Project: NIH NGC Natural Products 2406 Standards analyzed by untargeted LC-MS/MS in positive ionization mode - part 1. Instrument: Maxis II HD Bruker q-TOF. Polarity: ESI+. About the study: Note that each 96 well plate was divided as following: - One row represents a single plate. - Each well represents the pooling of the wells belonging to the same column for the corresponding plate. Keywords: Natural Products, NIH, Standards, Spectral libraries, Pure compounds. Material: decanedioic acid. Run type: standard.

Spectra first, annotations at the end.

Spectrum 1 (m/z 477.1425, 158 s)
315.087[999] (C17H15O6+) | 285.038[405] (C15H9O6+) | 282.051[190] | 300.063[170] | 316.090[141] | 301.071[122] (C16H13O6+) | 286.043[107] | 269.043[92] (C15H9O5+) | 254.059[34] | 241.047[32] | 139.003[32] | 255.064[30] | 257.044[29] | 477.142[21] (C23H25O11+ precursor)
Spectrum 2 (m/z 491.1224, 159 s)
315.087[999] (C17H15O6+) | 285.040[522] (C15H9O6+) | 282.051[133] | 316.091[133] | 300.064[133] | 286.043[89]
Spectrum 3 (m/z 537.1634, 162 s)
375.107[999] (C19H19O8+) | 345.060[463] (C17H13O8+) | 537.157[251] (C25H29O13+ precursor) | 360.081[162] | 327.052[122] (C17H11O7+) | 376.110[118] | 346.061[94] | 212.033[45] | 169.016[40] | 197.006[33] | 227.040[33] | 285.074[31] | 342.073[30] | 217.149[27] | 215.021[26] | 225.096[25] | 283.058[25] | 149.058[21]
Spectrum 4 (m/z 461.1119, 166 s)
285.076[999] (C16H13O5+) | 270.052[537] | 271.060[215] (C15H11O5+) | 286.078[152] | 272.060[22] | 461.110[21] (C22H21O11+ precursor)
Spectrum 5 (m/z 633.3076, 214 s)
633.302[999] (C35H46NaO9+ precursor) | 310.045[377] | 311.051[319] | 345.238[307] (C20H34NaO3+) | 345.209[186] (C21H29O4+) | 210.119[74] | 312.054[73] | 346.209[32] | 81.070[28] (C6H9+) | 126.066[28] | 408.203[24] | 450.181[23] | 119.086[19] (C9H11+) | 309.962[19] | 325.222[18] (C15H33O7+) | 539.115[17] | 181.079[16] | 144.984[16]
Spectrum 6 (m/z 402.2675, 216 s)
119.086[999] (C9H11+) | 316.227[830] (C20H30NO2+ loss of C4H6O2) | 384.253[634] (C24H34NO3+ loss of H2O) | 402.266[624] (C24H36NO4+ precursor) | 232.169[381] (C15H22NO+) | 366.242[372] (C24H32NO2+ loss of 2 H2O) | 159.115[257] | 131.086[196] (C10H11+) | 171.116[195] (C13H15+) | 272.202[194] (C18H26NO+) | 145.101[190] (C11H13+) | 107.086[177] (C8H11+) | 86.096[176] (C5H12N+) | 185.131[153] (C14H17+) | 143.086[148] (C11H11+) | 93.071[147] (C7H9+) | 367.244[137] | 105.068[134]
Spectrum 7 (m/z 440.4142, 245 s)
340.322[999] (C21H42NO2+) | 283.262[902] (C18H35O2+) | 102.091[286] (C5H12NO+) | 341.328[129] | 123.119[108] | 300.288[59] (C18H38NO2+) | 84.079[49] | 284.269[42] | 309.043[41] | 211.042[38] | 339.813[36] | 95.083[33] | 109.067[33] | 117.930[33] | 300.169[32] | 129.071[32] | 205.924[32] | 385.117[31]
Spectrum 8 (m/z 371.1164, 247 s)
285.039[999] (C15H9O6+ loss of C5H10O) | 353.102[375] (C20H17O6+ loss of H2O) | 311.054[290] (C17H11O6+ loss of C3H8O) | 286.044[114] | 213.055[82] (C13H9O3+) | 269.051[65] | 297.037[60] (C16H9O6+ loss of C4H10O) | 267.031[39] | 229.051[37] | 371.113[36] (C20H19O7+ precursor) | 354.103[31] | 239.036[30] | 265.045[28] | 257.042[27] | 231.030[26] | 283.057[23] | 255.028[21]
Spectrum 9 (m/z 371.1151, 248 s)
285.040[999] (C15H9O6+ loss of C5H10O) | 353.104[426] (C20H17O6+ loss of H2O) | 311.053[418] (C17H11O6+ loss of C3H8O) | 241.053[179] | 286.041[123] | 371.113[106] (C20H19O7+ precursor) | 257.042[104] (C14H9O5+) | 354.105[67] | 267.032[66] | 299.060[62] | 231.029[60] (C12H7O5+) | 213.056[59] (C13H9O3+) | 313.073[55] (C17H13O6+ loss of C3H6O) | 269.037[48] | 247.027[42] (C12H7O6+) | 229.047[41] | 161.060[40] | 202.061[40]
Spectrum 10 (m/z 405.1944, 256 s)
303.124[999] (C17H19O5+) | 345.170[946] (C20H25O5+ loss of C2H4O2) | 275.127[500] (C16H19O4+) | 205.048[434] (C11H9O4+) | 261.112[360] (C15H17O4+) | 387.182[322] (C22H27O6+ loss of H2O) | 303.162[268] (C18H23O4+) | 304.126[255] | 223.059[235] (C11H11O5+) | 262.113[220] | 206.053[200] | 219.065[197] (C12H11O4+) | 317.178[185] (C19H25O4+ loss of C3H4O3) | 245.077[168] | 237.074[140] (C12H13O5+) | 207.031[130] (C10H7O5+) | 229.045[124] | 233.080[122] (C13H13O4+)
Spectrum 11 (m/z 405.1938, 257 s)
303.120[999] (C17H19O5+) | 345.167[867] (C20H25O5+ loss of C2H4O2) | 261.111[853] (C15H17O4+) | 303.155[736] | 275.129[368] (C16H19O4+) | 387.184[304] (C22H27O6+ loss of H2O) | 205.047[293] (C11H9O4+) | 219.063[271] (C12H11O4+) | 304.128[267] | 317.167[253] | 223.058[247] (C11H11O5+) | 217.047[235] | 262.122[231] | 271.090[208] | 189.014[206] | 237.075[203] (C12H13O5+) | 287.130[199] (C17H19O4+) | 233.083[185] (C13H13O4+)

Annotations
1 (477.1425): [M+H]+ of C23H24O11: linaroside, COc1ccc(-c2cc(=O)c3c(O)c(OC)c(OC4OC(CO)C(O)C(O)C4O)cc3o2)cc1, or an isomer much like it. Class: Flavonoids. Confidence 0.94.
2 (491.1224): Ion C23H23O12+, likely [M+H]+ of C23H22O12; structure open. Class: Flavonoids. Confidence 0.98.
3 (537.1634): Ion C25H29O13+, likely [M+H]+ of C25H28O13; structure open. Class: Flavonoids.
4 (461.1119): Ion C22H21O11+, likely [M+H]+ of C22H20O11; structure open. Confidence 0.96.
5 (633.3076): Ion C35H46NaO9+, likely [M+Na]+ of C35H46O9; structure open. Class: Prenol lipids. Confidence 0.91.
Ranked candidates for C35H46O9 [M+Na]+: Asperphenalenone M, CC(=CCC1(O)C(=O)c2c(O)cc(C)c3c(O)c(C)c(O)c(c23)C1=O)CCC=C(C)CCC(O)C1(C)CCC(C(C)(C)O)O1: 0.10; Asperphenalenone E, CC(=CCCC(C)=CCC1(O)C(=O)c2c(O)cc(C)c3c(O)c(C)c(O)c(c23)C1=O)CCC=C(CO)CCC(O)C(C)(C)O: 0.09; other: 0.81
6 (402.2675): Ion formula C24H36NO4+; adduct and structure open.
Ranked candidates for C24H35NO4 [M+H]+: CC1=CC2C=C(C)C(C)C3C(CC(C)C)NC(=O)C23OC(=O)C=CCC(O)CC1: 0.20; other: 0.80
7 (440.4142): Ion C27H54NO3+, likely [M+H]+ of C27H53NO3; structure open. Class: Fatty Acyls.
Ranked candidates for C27H53NO3 [M+H]+: CCCCCCCCCCCCCCCC(=O)OCCN1C(C)(C)CC(O)CC1(C)C (in silico): 0.21; other: 0.79
8 (371.1164): Ion C20H19O7+, likely [M+H]+ of C20H18O7; structure open. Class: Anthracenes. Confidence 0.96.
Ranked candidates for C20H18O7 [M+H]+: Norsolorinic acid, CCCCCC(=O)c1c(O)cc2c(c1O)C(=O)c1c(O)cc(O)cc1C2=O: 0.39; 5'-epi-averufanin, CC1CCCC(c2c(O)cc3c(c2O)C(=O)c2c(O)cc(O)cc2C3=O)O1: 0.37; CC(O)CCC1COc2cc3c(c(O)c21)C(=O)c1c(O)cc(O)cc1C3=O: 0.04; other: 0.20
9 (371.1151): Ion C20H19O7+, likely [M+H]+ of C20H18O7; structure open. Class: Anthracenes. Confidence 0.95.
Ranked candidates for C20H18O7 [M+H]+: Norsolorinic acid, CCCCCC(=O)c1c(O)cc2c(c1O)C(=O)c1c(O)cc(O)cc1C2=O: 0.39; 5'-epi-averufanin, CC1CCCC(c2c(O)cc3c(c2O)C(=O)c2c(O)cc(O)cc2C3=O)O1: 0.37; CC(O)CCC1COc2cc3c(c(O)c21)C(=O)c1c(O)cc(O)cc1C3=O: 0.04; other: 0.20
10 (405.1944): Ion C22H29O7+, likely [M+H]+ of C22H28O7; structure open. Class: Benzopyrans.
11 (405.1938): Ion C22H29O7+, likely [M+H]+ of C22H28O7; structure open. Class: Benzopyrans.
